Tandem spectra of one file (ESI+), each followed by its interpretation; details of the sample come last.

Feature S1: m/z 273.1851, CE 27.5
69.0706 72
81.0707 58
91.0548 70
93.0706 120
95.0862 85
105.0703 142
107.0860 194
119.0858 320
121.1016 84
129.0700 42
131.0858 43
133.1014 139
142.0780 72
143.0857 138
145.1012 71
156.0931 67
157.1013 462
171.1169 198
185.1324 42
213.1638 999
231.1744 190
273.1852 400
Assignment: The ion is C18H25O2+.
Assigned peaks: 273.1852 = C18H25O2+ precursor; 231.1744 = C16H23O+; 213.1638 = C16H21+; 185.1324 = C14H17+; 171.1169 = C13H15+; 157.1013 = C12H13+; 145.1012 = C11H13+; 143.0857 = C11H11+; 133.1014 = C10H13+; 131.0858 = C10H11+; 129.0700 = C10H9+; 121.1016 = C9H13+; 119.0858 = C9H11+; 107.0860 = C8H11+; 105.0703 = C8H9+; 95.0862 = C7H11+; 93.0706 = C7H9+; 91.0548 = C7H7+; 81.0707 = C6H9+; 69.0706 = C5H9+

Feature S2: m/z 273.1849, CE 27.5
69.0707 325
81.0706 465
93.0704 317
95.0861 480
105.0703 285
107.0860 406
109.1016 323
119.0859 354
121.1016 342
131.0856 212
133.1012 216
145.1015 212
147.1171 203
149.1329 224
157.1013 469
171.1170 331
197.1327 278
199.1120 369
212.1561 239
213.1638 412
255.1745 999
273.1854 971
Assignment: The ion is C18H25O2+.
Assigned peaks: 273.1854 = C18H25O2+ precursor; 255.1745 = C18H23O+; 213.1638 = C16H21+; 212.1561 = C16H20+•; 199.1120 = C14H15O+; 197.1327 = C15H17+; 171.1170 = C13H15+; 157.1013 = C12H13+; 149.1329 = C11H17+; 147.1171 = C11H15+; 145.1015 = C11H13+; 133.1012 = C10H13+; 131.0856 = C10H11+; 121.1016 = C9H13+; 119.0859 = C9H11+; 109.1016 = C8H13+; 107.0860 = C8H11+; 105.0703 = C8H9+; 95.0861 = C7H11+; 93.0704 = C7H9+; 81.0706 = C6H9+; 69.0707 = C5H9+

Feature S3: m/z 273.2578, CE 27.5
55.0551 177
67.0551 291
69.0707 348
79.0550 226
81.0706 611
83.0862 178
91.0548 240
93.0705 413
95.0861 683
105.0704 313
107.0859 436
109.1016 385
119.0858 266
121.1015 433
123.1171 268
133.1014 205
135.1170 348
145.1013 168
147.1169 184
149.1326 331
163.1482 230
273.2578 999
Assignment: The ion is C20H33+.
Assigned peaks: 273.2578 = C20H33+ precursor; 163.1482 = C12H19+; 149.1326 = C11H17+; 147.1169 = C11H15+; 145.1013 = C11H13+; 135.1170 = C10H15+; 133.1014 = C10H13+; 123.1171 = C9H15+; 121.1015 = C9H13+; 119.0858 = C9H11+; 109.1016 = C8H13+; 107.0859 = C8H11+; 105.0704 = C8H9+; 95.0861 = C7H11+; 93.0705 = C7H9+; 91.0548 = C7H7+; 83.0862 = C6H11+; 81.0706 = C6H9+; 79.0550 = C6H7+; 69.0707 = C5H9+; 67.0551 = C5H7+; 55.0551 = C4H7+

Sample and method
Source given for the study: Sedum alfredii
Mass spectrometer: Q Exactive
Title: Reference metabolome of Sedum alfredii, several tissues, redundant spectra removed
